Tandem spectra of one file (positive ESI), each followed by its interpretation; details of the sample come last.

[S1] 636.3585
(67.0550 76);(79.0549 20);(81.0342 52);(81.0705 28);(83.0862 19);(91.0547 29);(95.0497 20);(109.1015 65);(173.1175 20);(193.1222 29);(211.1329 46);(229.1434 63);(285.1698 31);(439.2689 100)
Fragments: 439.2689 C24H39O7+, 109.1015 C8H13+, 67.0550 C5H7+. C30H54NO13+; most likely C30H50O13 as [M+NH4]+. No structure assigned. CE 27.5.

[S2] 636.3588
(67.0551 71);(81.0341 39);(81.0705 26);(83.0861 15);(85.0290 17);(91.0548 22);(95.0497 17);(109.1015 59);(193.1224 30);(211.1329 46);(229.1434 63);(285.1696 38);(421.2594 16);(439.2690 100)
Assigned ions: 439.2690 C24H39O7+, 229.1434 C12H21O4+, 109.1015 C8H13+, 67.0551 C5H7+. C30H54NO13+; most likely C30H50O13 as [M+NH4]+. No structure assigned. CE 27.5.

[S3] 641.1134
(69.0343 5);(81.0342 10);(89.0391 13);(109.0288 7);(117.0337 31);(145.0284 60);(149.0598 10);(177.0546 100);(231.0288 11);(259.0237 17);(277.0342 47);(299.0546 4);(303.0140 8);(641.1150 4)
Main product ions: 277.0342 C13H9O7+, 177.0546 C10H9O3+, 145.0284 C9H5O2+, 117.0337 C8H5O+. Ion formula C30H25O16+; adduct and structure open. CE 27.5.

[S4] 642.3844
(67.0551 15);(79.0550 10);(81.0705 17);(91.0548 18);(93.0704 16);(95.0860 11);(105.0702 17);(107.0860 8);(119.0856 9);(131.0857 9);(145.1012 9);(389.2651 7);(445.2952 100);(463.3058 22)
Main product ions: 463.3058 C27H43O6+, 445.2952 C27H41O5+, 91.0548 C7H7+, 81.0705 C6H9+. C33H56NO11+; most likely C33H52O11 as [M+NH4]+. No structure assigned. CE 27.5.

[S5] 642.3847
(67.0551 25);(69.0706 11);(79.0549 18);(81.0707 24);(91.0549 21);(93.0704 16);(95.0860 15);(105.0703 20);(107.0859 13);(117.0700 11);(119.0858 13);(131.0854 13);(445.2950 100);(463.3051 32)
Fragment formulas: 463.3051 C27H43O6+, 445.2950 C27H41O5+, 105.0703 C8H9+, 91.0549 C7H7+, 81.0707 C6H9+, 67.0551 C5H7+. C33H56NO11+; most likely C33H52O11 as [M+NH4]+. No structure assigned. CE 27.5.

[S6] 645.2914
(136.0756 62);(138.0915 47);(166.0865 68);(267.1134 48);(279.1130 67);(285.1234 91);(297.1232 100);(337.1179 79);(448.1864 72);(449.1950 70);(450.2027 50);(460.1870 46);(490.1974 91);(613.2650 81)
Fragment formulas: 490.1974 C27H28N3O6+, 297.1232 C17H17N2O3+, 285.1234 C16H17N2O3+. C35H41N4O8+; most likely C35H40N4O8 as [M+H]+. No structure assigned. CE 27.5.
Chance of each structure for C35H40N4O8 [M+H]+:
C=CC1=C(C)C(Cc2[nH]c(C3c4[nH]c(Cc5[nH]c(C=O)c(C)c5CCO)c(C)c4C(=O)C3C(=O)OC)c(CCC(=O)O)c2C)NC1=O, p=30%
not listed, p=70%

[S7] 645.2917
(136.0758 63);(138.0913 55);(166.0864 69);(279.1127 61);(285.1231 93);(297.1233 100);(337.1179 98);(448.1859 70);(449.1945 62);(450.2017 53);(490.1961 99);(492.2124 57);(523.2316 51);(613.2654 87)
Main product ions: 613.2654 C34H37N4O7+, 448.1859 C25H26N3O5+, 337.1179 C19H17N2O4+, 297.1233 C17H17N2O3+, 285.1231 C16H17N2O3+, 166.0864 C9H12NO2+. C35H41N4O8+; most likely C35H40N4O8 as [M+H]+. No structure assigned. CE 27.5.
Chance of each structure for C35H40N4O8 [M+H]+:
C=CC1=C(C)C(Cc2[nH]c(C3c4[nH]c(Cc5[nH]c(C=O)c(C)c5CCO)c(C)c4C(=O)C3C(=O)OC)c(CCC(=O)O)c2C)NC1=O, p=30%
not listed, p=70%

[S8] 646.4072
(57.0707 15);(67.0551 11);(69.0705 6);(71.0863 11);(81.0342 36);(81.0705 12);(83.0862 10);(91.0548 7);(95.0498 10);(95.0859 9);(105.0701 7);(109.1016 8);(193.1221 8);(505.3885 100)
Ion formula C33H61NO9P+; adduct and structure open. CE 27.5.

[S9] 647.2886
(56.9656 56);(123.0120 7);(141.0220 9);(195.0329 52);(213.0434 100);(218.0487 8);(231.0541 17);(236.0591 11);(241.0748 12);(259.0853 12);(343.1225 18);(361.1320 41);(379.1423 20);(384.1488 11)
Unknown. CE 27.5.

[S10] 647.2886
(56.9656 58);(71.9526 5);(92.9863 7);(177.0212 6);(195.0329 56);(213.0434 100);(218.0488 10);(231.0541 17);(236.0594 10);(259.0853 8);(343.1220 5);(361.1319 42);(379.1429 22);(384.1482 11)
Unknown. CE 27.5.

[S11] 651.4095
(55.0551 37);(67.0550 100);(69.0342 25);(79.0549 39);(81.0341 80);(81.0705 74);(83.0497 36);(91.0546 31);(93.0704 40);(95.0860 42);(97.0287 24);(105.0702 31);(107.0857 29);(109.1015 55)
Main product ions: 81.0705 C6H9+, 81.0341 C5H5O+, 67.0550 C5H7+. Ion formula C36H59O10+; adduct and structure open. CE 27.5.

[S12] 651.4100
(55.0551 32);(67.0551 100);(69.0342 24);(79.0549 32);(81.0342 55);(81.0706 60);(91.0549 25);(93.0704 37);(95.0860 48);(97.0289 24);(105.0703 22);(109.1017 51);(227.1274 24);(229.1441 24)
Ion formula C36H59O10+; adduct and structure open. CE 27.5.

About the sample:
Source given for the study: Triadica sebifera
Instrument: Q Exactive
Dataset: Reference metabolome of Triadica sebifera, several tissues, redundant spectra removed
